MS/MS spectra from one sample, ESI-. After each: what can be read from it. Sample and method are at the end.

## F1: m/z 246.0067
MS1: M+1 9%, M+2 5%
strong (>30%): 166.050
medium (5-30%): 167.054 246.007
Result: C8H8NO6S-; most likely C8H9NO6S as [M-H]-. No structure assigned. tR 174 s. CE 35.
Annotated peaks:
  166.050 C8H8NO3- loss of SO3
  246.007 precursor

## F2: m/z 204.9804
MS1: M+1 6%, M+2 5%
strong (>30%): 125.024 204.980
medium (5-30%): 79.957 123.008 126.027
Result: C6H5O6S-; most likely C6H6O6S as [M-H]-. No structure assigned. tR 174 s. CE 35.
Annotated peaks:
  125.024 C6H5O3- loss of SO3
  204.980 precursor
Structure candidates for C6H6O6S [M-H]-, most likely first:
  Pyrogallol-2-O-sulfate, O=S(=O)(O)Oc1c(O)cccc1O 0.06
  4-hydroxycatechol sulfate, O=S(=O)(O)Oc1cc(O)ccc1O 0.06
  Pyrogallol-1-O-sulphate, O=S(=O)(O)Oc1cccc(O)c1O 0.04
  (3,4-dihydroxyphenyl) hydrogen sulfate, O=S(=O)(O)Oc1ccc(O)c(O)c1 (in silico) 0.04
  none of these 0.80

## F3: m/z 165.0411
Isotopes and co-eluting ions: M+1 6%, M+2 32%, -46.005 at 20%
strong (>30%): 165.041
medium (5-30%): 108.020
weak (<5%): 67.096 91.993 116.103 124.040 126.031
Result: Ion formula C6H5N4O2-; adduct and structure open. tR 174 s. CE 35.
Annotated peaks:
  108.020 C4H2N3O- loss of C2H3NO
  126.031 C4H4N3O2- loss of C2HN
  165.041 precursor

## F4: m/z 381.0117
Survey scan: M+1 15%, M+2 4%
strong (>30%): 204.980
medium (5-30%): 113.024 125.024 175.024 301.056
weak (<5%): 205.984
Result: C12H13O12S-; most likely C12H14O12S as [M-H]-. No structure assigned. tR 175 s. CE 35.
Annotated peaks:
  113.024 C5H5O3-
  125.024 C6H5O3-
  175.024 C6H7O6-
  204.980 C6H5O6S-
  301.056 C12H13O9- loss of SO3

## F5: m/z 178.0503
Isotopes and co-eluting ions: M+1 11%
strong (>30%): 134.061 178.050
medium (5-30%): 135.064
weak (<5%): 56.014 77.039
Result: Ion formula C9H8NO3-; adduct and structure open. tR 175 s. CE 35.
Annotated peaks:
  77.039 C6H5-
  134.061 C8H8NO- loss of CO2
  178.050 precursor

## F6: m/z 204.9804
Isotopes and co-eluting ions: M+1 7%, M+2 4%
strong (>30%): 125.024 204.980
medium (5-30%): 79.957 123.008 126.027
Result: C6H5O6S-; most likely C6H6O6S as [M-H]-. No structure assigned. Class: Organic sulfuric acids and derivatives. tR 175 s. CE 35.
Annotated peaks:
  125.024 C6H5O3- loss of SO3
  204.980 precursor
Structure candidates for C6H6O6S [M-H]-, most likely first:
  Pyrogallol-2-O-sulfate, O=S(=O)(O)Oc1c(O)cccc1O 0.06
  4-hydroxycatechol sulfate, O=S(=O)(O)Oc1cc(O)ccc1O 0.06
  Pyrogallol-1-O-sulphate, O=S(=O)(O)Oc1cccc(O)c1O 0.04
  (3,4-dihydroxyphenyl) hydrogen sulfate, O=S(=O)(O)Oc1ccc(O)c(O)c1 (in silico) 0.04
  none of these 0.80

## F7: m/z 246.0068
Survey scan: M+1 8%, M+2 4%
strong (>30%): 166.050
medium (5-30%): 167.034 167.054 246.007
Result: C8H8NO6S-; most likely C8H9NO6S as [M-H]-. No structure assigned. tR 175 s. CE 35.
Annotated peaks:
  166.050 C8H8NO3- loss of SO3
  167.034 C8H7O4- loss of HNO2S
  246.007 precursor

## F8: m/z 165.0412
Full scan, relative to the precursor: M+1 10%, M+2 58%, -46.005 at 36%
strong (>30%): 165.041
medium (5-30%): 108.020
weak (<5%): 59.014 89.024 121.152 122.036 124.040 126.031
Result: Ion formula C6H5N4O2-; adduct and structure open. tR 175 s. CE 35.
Annotated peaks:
  59.014 C2H3O2-
  108.020 C4H2N3O- loss of C2H3NO
  122.036 C5H4N3O- loss of HNCO
  126.031 C4H4N3O2- loss of C2HN
  165.041 precursor

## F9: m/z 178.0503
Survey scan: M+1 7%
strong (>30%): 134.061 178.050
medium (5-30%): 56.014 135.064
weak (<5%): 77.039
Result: Ion formula C9H8NO3-; adduct and structure open. tR 176 s. CE 35.
Annotated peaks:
  56.014 C2H2NO-
  134.061 C8H8NO- loss of CO2
  178.050 precursor

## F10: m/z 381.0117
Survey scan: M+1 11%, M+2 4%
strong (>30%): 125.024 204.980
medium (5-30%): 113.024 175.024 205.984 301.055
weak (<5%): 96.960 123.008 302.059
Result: C12H13O12S-; most likely C12H14O12S as [M-H]-. No structure assigned. tR 176 s. CE 35.
Annotated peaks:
  113.024 C5H5O3-
  125.024 C6H5O3-
  175.024 C6H7O6-
  204.980 C6H5O6S-
  301.055 C12H13O9- loss of SO3

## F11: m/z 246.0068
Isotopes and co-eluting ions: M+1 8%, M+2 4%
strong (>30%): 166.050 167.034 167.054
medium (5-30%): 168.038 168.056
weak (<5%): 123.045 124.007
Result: C8H8NO6S-; most likely C8H9NO6S as [M-H]-. No structure assigned. tR 176 s. CE 35.
Annotated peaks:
  166.050 C8H8NO3- loss of SO3
  167.034 C8H7O4- loss of HNO2S
Structure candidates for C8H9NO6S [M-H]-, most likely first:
  (5-acetamido-2-hydroxyphenyl) hydrogen sulfate, CC(=O)Nc1ccc(O)c(OS(=O)(=O)O)c1 0.10
  none of these 0.90

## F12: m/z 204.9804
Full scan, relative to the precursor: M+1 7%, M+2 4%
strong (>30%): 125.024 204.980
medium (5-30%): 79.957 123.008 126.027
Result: C6H5O6S-; most likely C6H6O6S as [M-H]-. No structure assigned. tR 176 s. CE 35.
Annotated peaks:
  125.024 C6H5O3- loss of SO3
  204.980 precursor
Structure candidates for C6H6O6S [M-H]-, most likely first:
  Pyrogallol-2-O-sulfate, O=S(=O)(O)Oc1c(O)cccc1O 0.06
  4-hydroxycatechol sulfate, O=S(=O)(O)Oc1cc(O)ccc1O 0.06
  Pyrogallol-1-O-sulphate, O=S(=O)(O)Oc1cccc(O)c1O 0.04
  (3,4-dihydroxyphenyl) hydrogen sulfate, O=S(=O)(O)Oc1ccc(O)c(O)c1 (in silico) 0.04
  none of these 0.80

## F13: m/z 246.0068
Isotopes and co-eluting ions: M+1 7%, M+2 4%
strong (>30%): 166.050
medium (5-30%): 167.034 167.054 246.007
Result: C8H8NO6S-; most likely C8H9NO6S as [M-H]-. No structure assigned. tR 176 s. CE 35.
Annotated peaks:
  166.050 C8H8NO3- loss of SO3
  167.034 C8H7O4- loss of HNO2S
  246.007 precursor

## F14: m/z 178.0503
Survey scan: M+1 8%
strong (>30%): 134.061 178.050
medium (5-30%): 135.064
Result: Ion formula C9H8NO3-; adduct and structure open. tR 177 s. CE 35.
Annotated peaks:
  134.061 C8H8NO- loss of CO2
  178.050 precursor

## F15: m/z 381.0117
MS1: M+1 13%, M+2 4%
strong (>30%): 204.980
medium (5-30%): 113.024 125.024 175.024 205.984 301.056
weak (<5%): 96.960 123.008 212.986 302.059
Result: C12H13O12S-; most likely C12H14O12S as [M-H]-. No structure assigned. Class: Organooxygen compounds. tR 177 s. CE 35.
Annotated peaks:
  113.024 C5H5O3-
  125.024 C6H5O3-
  175.024 C6H7O6-
  204.980 C6H5O6S-
  301.056 C12H13O9- loss of SO3

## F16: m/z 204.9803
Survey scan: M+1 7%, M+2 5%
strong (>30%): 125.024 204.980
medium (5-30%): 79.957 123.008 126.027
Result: C6H5O6S-; most likely C6H6O6S as [M-H]-. No structure assigned. Class: Organic sulfuric acids and derivatives. tR 177 s. CE 35.
Annotated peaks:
  125.024 C6H5O3- loss of SO3
  204.980 precursor
Structure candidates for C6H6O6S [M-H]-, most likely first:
  Pyrogallol-2-O-sulfate, O=S(=O)(O)Oc1c(O)cccc1O 0.06
  4-hydroxycatechol sulfate, O=S(=O)(O)Oc1cc(O)ccc1O 0.06
  Pyrogallol-1-O-sulphate, O=S(=O)(O)Oc1cccc(O)c1O 0.04
  (3,4-dihydroxyphenyl) hydrogen sulfate, O=S(=O)(O)Oc1ccc(O)c(O)c1 (in silico) 0.04
  none of these 0.80

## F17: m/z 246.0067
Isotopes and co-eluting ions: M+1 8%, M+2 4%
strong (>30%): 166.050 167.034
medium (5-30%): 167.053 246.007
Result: C8H8NO6S-; most likely C8H9NO6S as [M-H]-. No structure assigned. tR 177 s. CE 35.
Annotated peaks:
  166.050 C8H8NO3- loss of SO3
  167.034 C8H7O4- loss of HNO2S
  246.007 precursor

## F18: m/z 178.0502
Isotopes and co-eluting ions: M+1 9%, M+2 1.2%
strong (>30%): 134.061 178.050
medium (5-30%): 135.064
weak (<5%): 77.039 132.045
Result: Ion formula C9H8NO3-; adduct and structure open. tR 178 s. CE 35.
Annotated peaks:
  77.039 C6H5-
  132.045 C8H6NO- loss of CH2O2
  134.061 C8H8NO- loss of CO2
  178.050 precursor

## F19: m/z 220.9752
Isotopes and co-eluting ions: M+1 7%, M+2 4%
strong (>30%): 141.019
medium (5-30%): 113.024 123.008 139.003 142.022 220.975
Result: C6H5O7S-; most likely C6H6O7S as [M-H]-. No structure assigned. tR 178 s. CE 35.
Annotated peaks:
  113.024 C5H5O3-
  141.019 C6H5O4- loss of SO3
  220.975 precursor
Structure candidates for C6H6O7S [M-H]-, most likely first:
  O=S(=O)(O)Oc1cc(O)c(O)c(O)c1 (in silico) 0.06
  O=S(=O)(O)Oc1ccc(O)c(O)c1O (in silico) 0.06
  none of these 0.88

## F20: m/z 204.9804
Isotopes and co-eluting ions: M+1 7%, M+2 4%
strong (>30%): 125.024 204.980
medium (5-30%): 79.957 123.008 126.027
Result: C6H5O6S-; most likely C6H6O6S as [M-H]-. No structure assigned. Class: Organic sulfuric acids and derivatives. tR 178 s. CE 35.
Annotated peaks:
  125.024 C6H5O3- loss of SO3
  204.980 precursor
Structure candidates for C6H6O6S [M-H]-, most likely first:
  Pyrogallol-2-O-sulfate, O=S(=O)(O)Oc1c(O)cccc1O 0.06
  4-hydroxycatechol sulfate, O=S(=O)(O)Oc1cc(O)ccc1O 0.06
  Pyrogallol-1-O-sulphate, O=S(=O)(O)Oc1cccc(O)c1O 0.04
  (3,4-dihydroxyphenyl) hydrogen sulfate, O=S(=O)(O)Oc1ccc(O)c(O)c1 (in silico) 0.04
  none of these 0.80

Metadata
MS platform: Thermo Orbitrap Exploris 480
Study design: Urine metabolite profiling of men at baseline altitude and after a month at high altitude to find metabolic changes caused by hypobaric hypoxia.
Run type: pooled QC
Run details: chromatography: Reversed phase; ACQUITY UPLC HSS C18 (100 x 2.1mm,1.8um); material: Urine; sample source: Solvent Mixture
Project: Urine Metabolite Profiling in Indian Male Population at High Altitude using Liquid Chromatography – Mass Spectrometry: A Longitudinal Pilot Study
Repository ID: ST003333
